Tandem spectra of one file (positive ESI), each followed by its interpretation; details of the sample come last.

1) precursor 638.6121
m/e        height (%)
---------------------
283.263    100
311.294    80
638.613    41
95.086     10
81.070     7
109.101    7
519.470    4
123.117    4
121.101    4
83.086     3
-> The ion is C40H80NO4+. Estimated probability 0.95. Observed at 7.2 min.
Fragment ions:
m/z 81.070 C6H9+
m/z 95.086 C7H11+
m/z 109.101 C8H13+
m/z 283.263 C18H35O2+
m/z 311.294 C20H39O2+
m/z 638.613 precursor

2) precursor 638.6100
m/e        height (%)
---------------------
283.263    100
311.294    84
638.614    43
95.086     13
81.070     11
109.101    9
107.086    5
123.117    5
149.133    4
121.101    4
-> The ion is C40H80NO4+. Estimated probability 0.95. Observed at 7.2 min.
Fragment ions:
m/z 81.070 C6H9+
m/z 95.086 C7H11+
m/z 107.086 C8H11+
m/z 109.101 C8H13+
m/z 121.101 C9H13+
m/z 123.117 C9H15+
m/z 149.133 C11H17+
m/z 283.263 C18H35O2+
m/z 311.294 C20H39O2+
m/z 638.614 precursor

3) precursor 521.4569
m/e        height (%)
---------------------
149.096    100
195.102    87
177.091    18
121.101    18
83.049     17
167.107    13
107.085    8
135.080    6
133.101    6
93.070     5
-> Best ion formula, uncertain: C33H61O4+. Estimated probability 0.65. Observed at 7.2 min.
Fragment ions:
m/z 83.049 C5H7O+
m/z 93.070 C7H9+
m/z 107.085 C8H11+
m/z 121.101 C9H13+
m/z 133.101 C10H13+
m/z 135.080 C9H11O+
m/z 149.096 C10H13O+
m/z 167.107 C10H15O2+
m/z 177.091 C11H13O2+
m/z 195.102 C11H15O3+

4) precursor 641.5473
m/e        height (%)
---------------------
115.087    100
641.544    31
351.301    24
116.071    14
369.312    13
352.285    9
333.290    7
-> Ion C37H73N2O6+, likely [M+H]+ of C37H72N2O6; structure open. Class: Carboxylic acids and derivatives. Estimated probability 0.96. Observed at 7.3 min.
Fragment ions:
m/z 115.087 C5H11N2O+
m/z 116.071 C5H10NO2+
m/z 333.290 C21H37N2O+
m/z 351.301 C21H39N2O2+
m/z 352.285 C21H38NO3+
m/z 369.312 C21H41N2O3+
m/z 641.544 precursor
Ranked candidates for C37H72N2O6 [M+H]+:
CCCCCCCCCCCCCC(O)CC(=O)OC(CCCCCCCCCCCCC)CC(=O)NC(CCCN)C(=O)O (in silico), p=12%
CC(C)CCCCCCCCCCC(O)CC(=O)OC(CCCCCCCCCCC(C)C)CC(=O)NC(CCCN)C(=O)O (in silico), p=5%
other, p=83%

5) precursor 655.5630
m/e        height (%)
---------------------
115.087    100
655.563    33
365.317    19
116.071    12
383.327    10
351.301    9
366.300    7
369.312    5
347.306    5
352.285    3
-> Ion C38H75N2O6+, likely [M+H]+ of C38H74N2O6; structure open. Class: Carboxylic acids and derivatives. Estimated probability 0.98. Observed at 7.3 min.
Fragment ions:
m/z 115.087 C5H11N2O+
m/z 116.071 C5H10NO2+
m/z 347.306 C22H39N2O+
m/z 351.301 C21H39N2O2+
m/z 365.317 C22H41N2O2+
m/z 366.300 C22H40NO3+
m/z 369.312 C21H41N2O3+
m/z 383.327 C22H43N2O3+
m/z 655.563 precursor
Ranked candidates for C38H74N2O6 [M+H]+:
CC(C)CCCCCCCCCCCC(CC(=O)NC(CCCN)C(=O)O)OC(=O)CC(O)CCCCCCCCCCC(C)C (in silico), p=9%
CC(C)CCCCCCCCCCCC(O)CC(=O)NC(CCCNC(=O)CC(O)CCCCCCCCCCC(C)C)C(=O)O (in silico), p=3%
other, p=88%

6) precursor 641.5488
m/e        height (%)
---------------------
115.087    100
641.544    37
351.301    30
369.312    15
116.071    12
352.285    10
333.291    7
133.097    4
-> Ion C37H73N2O6+, likely [M+H]+ of C37H72N2O6; structure open. Class: Carboxylic acids and derivatives. Estimated probability 0.96. Observed at 7.3 min.
Fragment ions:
m/z 115.087 C5H11N2O+
m/z 116.071 C5H10NO2+
m/z 333.291 C21H37N2O+
m/z 351.301 C21H39N2O2+
m/z 352.285 C21H38NO3+
m/z 369.312 C21H41N2O3+
m/z 641.544 precursor
Ranked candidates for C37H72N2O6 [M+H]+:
CCCCCCCCCCCCCC(O)CC(=O)OC(CCCCCCCCCCCCC)CC(=O)NC(CCCN)C(=O)O (in silico), p=12%
CC(C)CCCCCCCCCCC(O)CC(=O)OC(CCCCCCCCCCC(C)C)CC(=O)NC(CCCN)C(=O)O (in silico), p=5%
other, p=83%

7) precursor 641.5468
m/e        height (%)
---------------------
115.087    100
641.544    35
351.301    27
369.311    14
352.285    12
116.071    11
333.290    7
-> Ion C37H73N2O6+, likely [M+H]+ of C37H72N2O6; structure open. Class: Carboxylic acids and derivatives. Estimated probability 0.96. Observed at 7.3 min.
Fragment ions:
m/z 115.087 C5H11N2O+
m/z 116.071 C5H10NO2+
m/z 333.290 C21H37N2O+
m/z 351.301 C21H39N2O2+
m/z 352.285 C21H38NO3+
m/z 369.311 C21H41N2O3+
m/z 641.544 precursor
Ranked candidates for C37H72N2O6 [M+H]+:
CCCCCCCCCCCCCC(O)CC(=O)OC(CCCCCCCCCCCCC)CC(=O)NC(CCCN)C(=O)O (in silico), p=12%
CC(C)CCCCCCCCCCC(O)CC(=O)OC(CCCCCCCCCCC(C)C)CC(=O)NC(CCCN)C(=O)O (in silico), p=5%
other, p=83%

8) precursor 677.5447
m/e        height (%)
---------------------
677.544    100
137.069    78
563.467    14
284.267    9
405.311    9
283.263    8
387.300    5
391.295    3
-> Ion C38H74N2NaO6+, likely [M+Na]+ of C38H74N2O6; structure open. This ion alone may not settle the call. Estimated probability 0.91. Observed at 7.3 min.
Fragment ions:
m/z 137.069 C5H10N2NaO+
m/z 283.263 C18H35O2+
m/z 387.300 C22H40N2NaO2+
m/z 405.311 C22H42N2NaO3+
m/z 677.544 precursor

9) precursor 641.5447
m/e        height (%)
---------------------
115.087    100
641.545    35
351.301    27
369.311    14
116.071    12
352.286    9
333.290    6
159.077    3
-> Ion C37H73N2O6+, likely [M+H]+ of C37H72N2O6; structure open. Class: Carboxylic acids and derivatives. Estimated probability 0.96. Observed at 7.4 min.
Fragment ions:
m/z 115.087 C5H11N2O+
m/z 116.071 C5H10NO2+
m/z 333.290 C21H37N2O+
m/z 351.301 C21H39N2O2+
m/z 352.286 C21H38NO3+
m/z 369.311 C21H41N2O3+
m/z 641.545 precursor
Ranked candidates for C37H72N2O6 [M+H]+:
CCCCCCCCCCCCCC(O)CC(=O)OC(CCCCCCCCCCCCC)CC(=O)NC(CCCN)C(=O)O (in silico), p=12%
CC(C)CCCCCCCCCCC(O)CC(=O)OC(CCCCCCCCCCC(C)C)CC(=O)NC(CCCN)C(=O)O (in silico), p=5%
other, p=83%

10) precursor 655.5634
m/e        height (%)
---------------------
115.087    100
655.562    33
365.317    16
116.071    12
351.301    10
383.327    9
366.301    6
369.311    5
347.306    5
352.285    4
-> Ion C38H75N2O6+, likely [M+H]+ of C38H74N2O6; structure open. Class: Carboxylic acids and derivatives. Estimated probability 0.98. Observed at 7.4 min.
Fragment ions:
m/z 115.087 C5H11N2O+
m/z 116.071 C5H10NO2+
m/z 347.306 C22H39N2O+
m/z 351.301 C21H39N2O2+
m/z 365.317 C22H41N2O2+
m/z 366.301 C22H40NO3+
m/z 369.311 C21H41N2O3+
m/z 383.327 C22H43N2O3+
m/z 655.562 precursor
Ranked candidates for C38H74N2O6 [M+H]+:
CC(C)CCCCCCCCCCCC(CC(=O)NC(CCCN)C(=O)O)OC(=O)CC(O)CCCCCCCCCCC(C)C (in silico), p=9%
CC(C)CCCCCCCCCCCC(O)CC(=O)NC(CCCNC(=O)CC(O)CCCCCCCCCCC(C)C)C(=O)O (in silico), p=3%
other, p=88%

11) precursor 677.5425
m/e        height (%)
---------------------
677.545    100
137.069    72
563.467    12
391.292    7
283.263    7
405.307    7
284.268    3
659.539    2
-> Ion C38H74N2NaO6+, likely [M+Na]+ of C38H74N2O6; structure open. Class: Carboxylic acids and derivatives. This ion alone may not settle the call. Estimated probability 0.90. Observed at 7.4 min.
Fragment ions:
m/z 137.069 C5H10N2NaO+
m/z 283.263 C18H35O2+
m/z 391.292 C21H40N2NaO3+
m/z 405.307 C22H42N2NaO3+
m/z 677.545 precursor

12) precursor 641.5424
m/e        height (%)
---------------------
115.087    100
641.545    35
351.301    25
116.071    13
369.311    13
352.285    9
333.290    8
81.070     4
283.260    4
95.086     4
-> Ion C37H73N2O6+, likely [M+H]+ of C37H72N2O6; structure open. Class: Carboxylic acids and derivatives. Estimated probability 0.96. Observed at 7.4 min.
Fragment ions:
m/z 81.070 C6H9+
m/z 115.087 C5H11N2O+
m/z 116.071 C5H10NO2+
m/z 333.290 C21H37N2O+
m/z 351.301 C21H39N2O2+
m/z 352.285 C21H38NO3+
m/z 369.311 C21H41N2O3+
m/z 641.545 precursor
Ranked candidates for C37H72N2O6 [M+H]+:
CCCCCCCCCCCCCC(O)CC(=O)OC(CCCCCCCCCCCCC)CC(=O)NC(CCCN)C(=O)O (in silico), p=12%
CC(C)CCCCCCCCCCC(O)CC(=O)OC(CCCCCCCCCCC(C)C)CC(=O)NC(CCCN)C(=O)O (in silico), p=5%
other, p=83%

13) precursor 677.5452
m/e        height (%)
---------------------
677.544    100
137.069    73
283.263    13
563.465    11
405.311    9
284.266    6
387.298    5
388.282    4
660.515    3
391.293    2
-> Ion C38H74N2NaO6+, likely [M+Na]+ of C38H74N2O6; structure open. Class: Carboxylic acids and derivatives. This ion alone may not settle the call. Estimated probability 0.91. Observed at 7.5 min.
Fragment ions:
m/z 137.069 C5H10N2NaO+
m/z 283.263 C18H35O2+
m/z 387.298 C22H40N2NaO2+
m/z 388.282 C22H39NNaO3+
m/z 405.311 C22H42N2NaO3+
m/z 677.544 precursor

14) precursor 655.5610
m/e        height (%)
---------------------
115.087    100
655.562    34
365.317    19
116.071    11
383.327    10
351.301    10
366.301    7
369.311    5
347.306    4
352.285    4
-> Ion C38H75N2O6+, likely [M+H]+ of C38H74N2O6; structure open. Class: Carboxylic acids and derivatives. Estimated probability 0.98. Observed at 7.5 min.
Fragment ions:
m/z 115.087 C5H11N2O+
m/z 116.071 C5H10NO2+
m/z 347.306 C22H39N2O+
m/z 351.301 C21H39N2O2+
m/z 352.285 C21H38NO3+
m/z 365.317 C22H41N2O2+
m/z 366.301 C22H40NO3+
m/z 369.311 C21H41N2O3+
m/z 383.327 C22H43N2O3+
m/z 655.562 precursor
Ranked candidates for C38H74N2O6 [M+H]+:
CC(C)CCCCCCCCCCCC(CC(=O)NC(CCCN)C(=O)O)OC(=O)CC(O)CCCCCCCCCCC(C)C (in silico), p=9%
CC(C)CCCCCCCCCCCC(O)CC(=O)NC(CCCNC(=O)CC(O)CCCCCCCCCCC(C)C)C(=O)O (in silico), p=3%
other, p=88%

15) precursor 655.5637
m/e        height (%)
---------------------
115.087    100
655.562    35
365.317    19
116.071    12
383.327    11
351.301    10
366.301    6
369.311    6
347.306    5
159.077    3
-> Ion C38H75N2O6+, likely [M+H]+ of C38H74N2O6; structure open. Class: Carboxylic acids and derivatives. Estimated probability 0.98. Observed at 7.5 min.
Fragment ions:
m/z 115.087 C5H11N2O+
m/z 116.071 C5H10NO2+
m/z 347.306 C22H39N2O+
m/z 351.301 C21H39N2O2+
m/z 365.317 C22H41N2O2+
m/z 366.301 C22H40NO3+
m/z 369.311 C21H41N2O3+
m/z 383.327 C22H43N2O3+
m/z 655.562 precursor
Ranked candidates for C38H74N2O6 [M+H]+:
CC(C)CCCCCCCCCCCC(CC(=O)NC(CCCN)C(=O)O)OC(=O)CC(O)CCCCCCCCCCC(C)C (in silico), p=9%
CC(C)CCCCCCCCCCCC(O)CC(=O)NC(CCCNC(=O)CC(O)CCCCCCCCCCC(C)C)C(=O)O (in silico), p=3%
other, p=88%

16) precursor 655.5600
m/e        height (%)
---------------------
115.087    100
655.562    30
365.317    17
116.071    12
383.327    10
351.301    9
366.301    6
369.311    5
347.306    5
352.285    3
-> Ion C38H75N2O6+, likely [M+H]+ of C38H74N2O6; structure open. Class: Carboxylic acids and derivatives. Estimated probability 0.98. Observed at 7.5 min.
Fragment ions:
m/z 115.087 C5H11N2O+
m/z 116.071 C5H10NO2+
m/z 347.306 C22H39N2O+
m/z 351.301 C21H39N2O2+
m/z 365.317 C22H41N2O2+
m/z 366.301 C22H40NO3+
m/z 369.311 C21H41N2O3+
m/z 383.327 C22H43N2O3+
m/z 655.562 precursor
Ranked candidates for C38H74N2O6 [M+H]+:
CC(C)CCCCCCCCCCCC(CC(=O)NC(CCCN)C(=O)O)OC(=O)CC(O)CCCCCCCCCCC(C)C (in silico), p=9%
CC(C)CCCCCCCCCCCC(O)CC(=O)NC(CCCNC(=O)CC(O)CCCCCCCCCCC(C)C)C(=O)O (in silico), p=3%
other, p=88%

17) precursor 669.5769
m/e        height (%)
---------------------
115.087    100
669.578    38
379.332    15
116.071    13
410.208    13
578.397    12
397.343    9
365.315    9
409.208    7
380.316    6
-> Ion C39H77N2O6+, likely [M+H]+ of C39H76N2O6; structure open. Class: Carboxylic acids and derivatives. Estimated probability 0.97. Observed at 7.6 min.
Fragment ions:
m/z 115.087 C5H11N2O+
m/z 116.071 C5H10NO2+
m/z 365.315 C22H41N2O2+
m/z 379.332 C23H43N2O2+
m/z 380.316 C23H42NO3+
m/z 397.343 C23H45N2O3+
m/z 669.578 precursor
Ranked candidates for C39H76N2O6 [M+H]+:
CCCCCCCCCCCCCCCC(CC(=O)NC(CCCN)C(=O)O)OC(=O)CC(O)CCCCCCCCCCCCC (in silico), p=6%
CC(C)CCCCCCCCCCCC(O)CC(=O)OC(CCCCCCCCCCCC(C)C)CC(=O)NC(CCCN)C(=O)O (in silico), p=4%
other, p=90%

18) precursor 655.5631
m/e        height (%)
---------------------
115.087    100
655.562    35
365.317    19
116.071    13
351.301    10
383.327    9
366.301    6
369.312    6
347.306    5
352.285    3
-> Ion C38H75N2O6+, likely [M+H]+ of C38H74N2O6; structure open. Class: Carboxylic acids and derivatives. Estimated probability 0.98. Observed at 7.6 min.
Fragment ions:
m/z 115.087 C5H11N2O+
m/z 116.071 C5H10NO2+
m/z 347.306 C22H39N2O+
m/z 351.301 C21H39N2O2+
m/z 365.317 C22H41N2O2+
m/z 366.301 C22H40NO3+
m/z 369.312 C21H41N2O3+
m/z 383.327 C22H43N2O3+
m/z 655.562 precursor
Ranked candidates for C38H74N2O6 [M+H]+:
CC(C)CCCCCCCCCCCC(CC(=O)NC(CCCN)C(=O)O)OC(=O)CC(O)CCCCCCCCCCC(C)C (in silico), p=9%
CC(C)CCCCCCCCCCCC(O)CC(=O)NC(CCCNC(=O)CC(O)CCCCCCCCCCC(C)C)C(=O)O (in silico), p=3%
other, p=88%

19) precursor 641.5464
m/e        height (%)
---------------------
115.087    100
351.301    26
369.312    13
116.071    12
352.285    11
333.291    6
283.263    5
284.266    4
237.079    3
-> Ion C37H73N2O6+, likely [M+H]+ of C37H72N2O6; structure open. Class: Carboxylic acids and derivatives. Estimated probability 0.96. Observed at 7.6 min.
Fragment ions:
m/z 115.087 C5H11N2O+
m/z 116.071 C5H10NO2+
m/z 283.263 C18H35O2+
m/z 333.291 C21H37N2O+
m/z 351.301 C21H39N2O2+
m/z 352.285 C21H38NO3+
m/z 369.312 C21H41N2O3+
Ranked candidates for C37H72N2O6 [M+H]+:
CCCCCCCCCCCCCC(O)CC(=O)OC(CCCCCCCCCCCCC)CC(=O)NC(CCCN)C(=O)O (in silico), p=12%
CC(C)CCCCCCCCCCC(O)CC(=O)OC(CCCCCCCCCCC(C)C)CC(=O)NC(CCCN)C(=O)O (in silico), p=5%
other, p=83%

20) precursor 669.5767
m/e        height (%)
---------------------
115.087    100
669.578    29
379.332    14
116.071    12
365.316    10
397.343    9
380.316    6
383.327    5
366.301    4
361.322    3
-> Ion C39H77N2O6+, likely [M+H]+ of C39H76N2O6; structure open. Estimated probability 0.99. Observed at 7.7 min.
Fragment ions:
m/z 115.087 C5H11N2O+
m/z 116.071 C5H10NO2+
m/z 365.316 C22H41N2O2+
m/z 366.301 C22H40NO3+
m/z 379.332 C23H43N2O2+
m/z 380.316 C23H42NO3+
m/z 383.327 C22H43N2O3+
m/z 397.343 C23H45N2O3+
m/z 669.578 precursor
Ranked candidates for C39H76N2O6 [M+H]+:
CCCCCCCCCCCCCCCC(CC(=O)NC(CCCN)C(=O)O)OC(=O)CC(O)CCCCCCCCCCCCC (in silico), p=6%
CC(C)CCCCCCCCCCCC(O)CC(=O)OC(CCCCCCCCCCCC(C)C)CC(=O)NC(CCCN)C(=O)O (in silico), p=4%
other, p=90%

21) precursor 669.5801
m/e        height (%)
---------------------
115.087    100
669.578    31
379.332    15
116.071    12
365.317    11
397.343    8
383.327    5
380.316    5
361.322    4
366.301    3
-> Ion C39H77N2O6+, likely [M+H]+ of C39H76N2O6; structure open. Class: Carboxylic acids and derivatives. Estimated probability 0.99. Observed at 7.7 min.
Fragment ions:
m/z 115.087 C5H11N2O+
m/z 116.071 C5H10NO2+
m/z 365.317 C22H41N2O2+
m/z 379.332 C23H43N2O2+
m/z 380.316 C23H42NO3+
m/z 383.327 C22H43N2O3+
m/z 397.343 C23H45N2O3+
m/z 669.578 precursor
Ranked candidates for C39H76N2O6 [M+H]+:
CCCCCCCCCCCCCCCC(CC(=O)NC(CCCN)C(=O)O)OC(=O)CC(O)CCCCCCCCCCCCC (in silico), p=6%
CC(C)CCCCCCCCCCCC(O)CC(=O)OC(CCCCCCCCCCCC(C)C)CC(=O)NC(CCCN)C(=O)O (in silico), p=4%
other, p=90%

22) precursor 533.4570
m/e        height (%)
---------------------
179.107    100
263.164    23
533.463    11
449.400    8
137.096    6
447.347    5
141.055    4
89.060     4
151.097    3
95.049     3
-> Best ion formula, uncertain: C34H61O4+. Estimated probability 0.84. Observed at 7.7 min.
Fragment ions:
m/z 137.096 C9H13O+
m/z 141.055 C7H9O3+
m/z 179.107 C11H15O2+
m/z 263.164 C16H23O3+
m/z 447.347 C28H47O4+ (loss of C6H14)
m/z 449.400 C29H53O3+ (loss of C5H8O)
m/z 533.463 precursor

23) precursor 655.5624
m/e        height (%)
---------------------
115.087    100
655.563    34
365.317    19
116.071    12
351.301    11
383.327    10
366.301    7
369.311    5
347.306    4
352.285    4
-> Ion C38H75N2O6+, likely [M+H]+ of C38H74N2O6; structure open. Class: Carboxylic acids and derivatives. Estimated probability 0.98. Observed at 7.7 min.
Fragment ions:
m/z 115.087 C5H11N2O+
m/z 116.071 C5H10NO2+
m/z 347.306 C22H39N2O+
m/z 351.301 C21H39N2O2+
m/z 365.317 C22H41N2O2+
m/z 366.301 C22H40NO3+
m/z 369.311 C21H41N2O3+
m/z 383.327 C22H43N2O3+
m/z 655.563 precursor
Ranked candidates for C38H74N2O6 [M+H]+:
CC(C)CCCCCCCCCCCC(CC(=O)NC(CCCN)C(=O)O)OC(=O)CC(O)CCCCCCCCCCC(C)C (in silico), p=9%
CC(C)CCCCCCCCCCCC(O)CC(=O)NC(CCCNC(=O)CC(O)CCCCCCCCCCC(C)C)C(=O)O (in silico), p=3%
other, p=88%

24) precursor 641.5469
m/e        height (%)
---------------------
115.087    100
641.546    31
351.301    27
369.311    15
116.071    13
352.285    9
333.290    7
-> Ion C37H73N2O6+, likely [M+H]+ of C37H72N2O6; structure open. Class: Carboxylic acids and derivatives. Estimated probability 0.96. Observed at 7.7 min.
Fragment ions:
m/z 115.087 C5H11N2O+
m/z 116.071 C5H10NO2+
m/z 333.290 C21H37N2O+
m/z 351.301 C21H39N2O2+
m/z 352.285 C21H38NO3+
m/z 369.311 C21H41N2O3+
m/z 641.546 precursor
Ranked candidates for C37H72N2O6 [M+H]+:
CCCCCCCCCCCCCC(O)CC(=O)OC(CCCCCCCCCCCCC)CC(=O)NC(CCCN)C(=O)O (in silico), p=12%
CC(C)CCCCCCCCCCC(O)CC(=O)OC(CCCCCCCCCCC(C)C)CC(=O)NC(CCCN)C(=O)O (in silico), p=5%
other, p=83%

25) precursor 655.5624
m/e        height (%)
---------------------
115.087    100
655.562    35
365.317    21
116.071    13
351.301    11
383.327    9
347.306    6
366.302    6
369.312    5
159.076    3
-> Ion C38H75N2O6+, likely [M+H]+ of C38H74N2O6; structure open. Estimated probability 0.98. Observed at 7.8 min.
Fragment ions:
m/z 115.087 C5H11N2O+
m/z 116.071 C5H10NO2+
m/z 347.306 C22H39N2O+
m/z 351.301 C21H39N2O2+
m/z 365.317 C22H41N2O2+
m/z 366.302 C22H40NO3+
m/z 369.312 C21H41N2O3+
m/z 383.327 C22H43N2O3+
m/z 655.562 precursor
Ranked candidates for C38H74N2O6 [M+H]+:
CC(C)CCCCCCCCCCCC(CC(=O)NC(CCCN)C(=O)O)OC(=O)CC(O)CCCCCCCCCCC(C)C (in silico), p=9%
CC(C)CCCCCCCCCCCC(O)CC(=O)NC(CCCNC(=O)CC(O)CCCCCCCCCCC(C)C)C(=O)O (in silico), p=3%
other, p=88%

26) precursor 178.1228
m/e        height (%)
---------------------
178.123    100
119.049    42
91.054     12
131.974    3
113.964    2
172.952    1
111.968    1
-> The ion is C11H16NO+. Estimated probability 1.00. Observed at 7.8 min.
Fragment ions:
m/z 91.054 C7H7+ (loss of C4H9NO)
m/z 119.049 C8H7O+ (loss of C3H9N)
m/z 178.123 precursor
Ranked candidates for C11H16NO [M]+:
trimethyl(phenacyl)azanium, C[N+](C)(C)CC(=O)c1ccccc1, p=31%
other, p=69%

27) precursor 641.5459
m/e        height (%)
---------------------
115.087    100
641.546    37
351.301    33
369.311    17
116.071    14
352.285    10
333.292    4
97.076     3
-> Ion C37H73N2O6+, likely [M+H]+ of C37H72N2O6; structure open. Estimated probability 0.96. Observed at 7.8 min.
Fragment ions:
m/z 115.087 C5H11N2O+
m/z 116.071 C5H10NO2+
m/z 351.301 C21H39N2O2+
m/z 352.285 C21H38NO3+
m/z 369.311 C21H41N2O3+
m/z 641.546 precursor
Ranked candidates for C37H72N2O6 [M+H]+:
CCCCCCCCCCCCCC(O)CC(=O)OC(CCCCCCCCCCCCC)CC(=O)NC(CCCN)C(=O)O (in silico), p=12%
CC(C)CCCCCCCCCCC(O)CC(=O)OC(CCCCCCCCCCC(C)C)CC(=O)NC(CCCN)C(=O)O (in silico), p=5%
other, p=83%

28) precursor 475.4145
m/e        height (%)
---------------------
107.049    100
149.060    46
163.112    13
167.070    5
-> The ion is C31H55O3+. Class: Fatty Acyls. Estimated probability 1.00. Observed at 7.8 min.
Fragment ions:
m/z 107.049 C7H7O+
m/z 149.060 C9H9O2+
m/z 163.112 C11H15O+
m/z 167.070 C9H11O3+

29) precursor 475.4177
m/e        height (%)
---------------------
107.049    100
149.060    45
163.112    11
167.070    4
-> The ion is C31H55O3+. Class: Fatty Acyls. Estimated probability 1.00. Observed at 7.9 min.
Fragment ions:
m/z 107.049 C7H7O+
m/z 149.060 C9H9O2+
m/z 163.112 C11H15O+

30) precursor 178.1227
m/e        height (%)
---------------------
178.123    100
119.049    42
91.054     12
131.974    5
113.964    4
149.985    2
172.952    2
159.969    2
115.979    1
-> The ion is C11H16NO+. Estimated probability 1.00. Observed at 7.9 min.
Fragment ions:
m/z 91.054 C7H7+ (loss of C4H9NO)
m/z 119.049 C8H7O+ (loss of C3H9N)
m/z 178.123 precursor
Ranked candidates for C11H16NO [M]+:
[(E)-2-(4-hydroxyphenyl)ethenyl]-trimethylazanium, C[N+](C)(C)C=Cc1ccc(O)cc1, p=12%
trimethyl(phenacyl)azanium, C[N+](C)(C)CC(=O)c1ccccc1, p=10%
trimethyl-(4-methylbenzoyl)azanium, Cc1ccc(C(=O)[N+](C)(C)C)cc1, p=6%
(2-formylphenyl)methyl-trimethylazanium, C[N+](C)(C)Cc1ccccc1C=O, p=5%
other, p=67%

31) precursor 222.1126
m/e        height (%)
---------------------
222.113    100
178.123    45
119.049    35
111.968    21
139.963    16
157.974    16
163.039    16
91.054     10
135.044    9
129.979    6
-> The ion is C12H16NO3+. Estimated probability 0.97. Observed at 8.0 min.
Fragment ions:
m/z 91.054 C7H7+
m/z 119.049 C8H7O+
m/z 135.044 C8H7O2+ (loss of C4H9NO)
m/z 163.039 C9H7O3+ (loss of C3H9N)
m/z 178.123 C11H16NO+ (loss of CO2)
m/z 222.113 precursor

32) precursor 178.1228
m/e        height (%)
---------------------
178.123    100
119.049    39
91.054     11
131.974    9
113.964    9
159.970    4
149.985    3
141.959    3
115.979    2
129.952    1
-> The ion is C11H16NO+. Estimated probability 1.00. Observed at 8.1 min.
Fragment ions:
m/z 91.054 C7H7+ (loss of C4H9NO)
m/z 119.049 C8H7O+ (loss of C3H9N)
m/z 178.123 precursor
Ranked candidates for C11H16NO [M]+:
[(E)-2-(4-hydroxyphenyl)ethenyl]-trimethylazanium, C[N+](C)(C)C=Cc1ccc(O)cc1, p=12%
trimethyl(phenacyl)azanium, C[N+](C)(C)CC(=O)c1ccccc1, p=10%
trimethyl-(4-methylbenzoyl)azanium, Cc1ccc(C(=O)[N+](C)(C)C)cc1, p=6%
(2-formylphenyl)methyl-trimethylazanium, C[N+](C)(C)Cc1ccccc1C=O, p=5%
other, p=67%

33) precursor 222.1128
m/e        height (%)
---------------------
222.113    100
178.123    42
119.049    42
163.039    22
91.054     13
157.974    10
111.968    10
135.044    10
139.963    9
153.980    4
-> The ion is C12H16NO3+. Estimated probability 1.00. Observed at 8.1 min.
Fragment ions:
m/z 91.054 C7H7+
m/z 119.049 C8H7O+
m/z 135.044 C8H7O2+ (loss of C4H9NO)
m/z 163.039 C9H7O3+ (loss of C3H9N)
m/z 178.123 C11H16NO+ (loss of CO2)
m/z 222.113 precursor

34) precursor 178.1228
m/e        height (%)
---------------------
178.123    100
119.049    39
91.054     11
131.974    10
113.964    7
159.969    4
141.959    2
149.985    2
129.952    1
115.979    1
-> The ion is C11H16NO+. Estimated probability 1.00. Observed at 8.2 min.
Fragment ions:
m/z 91.054 C7H7+ (loss of C4H9NO)
m/z 119.049 C8H7O+ (loss of C3H9N)
m/z 178.123 precursor
Ranked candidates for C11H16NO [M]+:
[(E)-2-(4-hydroxyphenyl)ethenyl]-trimethylazanium, C[N+](C)(C)C=Cc1ccc(O)cc1, p=12%
trimethyl(phenacyl)azanium, C[N+](C)(C)CC(=O)c1ccccc1, p=10%
trimethyl-(4-methylbenzoyl)azanium, Cc1ccc(C(=O)[N+](C)(C)C)cc1, p=6%
(2-formylphenyl)methyl-trimethylazanium, C[N+](C)(C)Cc1ccccc1C=O, p=5%
other, p=67%

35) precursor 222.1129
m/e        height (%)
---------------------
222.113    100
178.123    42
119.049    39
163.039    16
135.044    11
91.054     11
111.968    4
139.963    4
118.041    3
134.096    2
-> The ion is C12H16NO3+. Estimated probability 1.00. Observed at 8.2 min.
Fragment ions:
m/z 91.054 C7H7+
m/z 119.049 C8H7O+
m/z 134.096 C9H12N+ (loss of C3H4O3)
m/z 135.044 C8H7O2+ (loss of C4H9NO)
m/z 163.039 C9H7O3+ (loss of C3H9N)
m/z 178.123 C11H16NO+ (loss of CO2)
m/z 222.113 precursor

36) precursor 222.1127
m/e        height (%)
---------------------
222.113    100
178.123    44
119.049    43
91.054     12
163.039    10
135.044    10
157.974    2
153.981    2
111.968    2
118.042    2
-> The ion is C12H16NO3+. Estimated probability 1.00. Observed at 8.3 min.
Fragment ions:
m/z 91.054 C7H7+
m/z 119.049 C8H7O+
m/z 135.044 C8H7O2+ (loss of C4H9NO)
m/z 163.039 C9H7O3+ (loss of C3H9N)
m/z 178.123 C11H16NO+ (loss of CO2)
m/z 222.113 precursor

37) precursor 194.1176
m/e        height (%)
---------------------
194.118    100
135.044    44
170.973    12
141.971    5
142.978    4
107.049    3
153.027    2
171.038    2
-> The ion is C11H16NO2+. Estimated probability 0.99. Observed at 8.3 min.
Fragment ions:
m/z 107.049 C7H7O+ (loss of C4H9NO)
m/z 135.044 C8H7O2+ (loss of C3H9N)
m/z 194.118 precursor

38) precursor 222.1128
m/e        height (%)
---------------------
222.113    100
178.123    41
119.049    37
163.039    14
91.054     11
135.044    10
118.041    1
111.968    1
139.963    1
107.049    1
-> The ion is C12H16NO3+. Estimated probability 1.00. Observed at 8.4 min.
Fragment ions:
m/z 91.054 C7H7+
m/z 119.049 C8H7O+
m/z 135.044 C8H7O2+ (loss of C4H9NO)
m/z 163.039 C9H7O3+ (loss of C3H9N)
m/z 178.123 C11H16NO+ (loss of CO2)
m/z 222.113 precursor

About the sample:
Species: Amycolatopsis
MS platform: Q-Exactive
Study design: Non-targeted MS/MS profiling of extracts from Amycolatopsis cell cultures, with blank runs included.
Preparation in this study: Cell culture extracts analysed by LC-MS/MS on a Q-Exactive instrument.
Material: cell culture extract
Method: Q-Exactive LC-MS/MS
Title: Amycolatopsis Extracts
Accession: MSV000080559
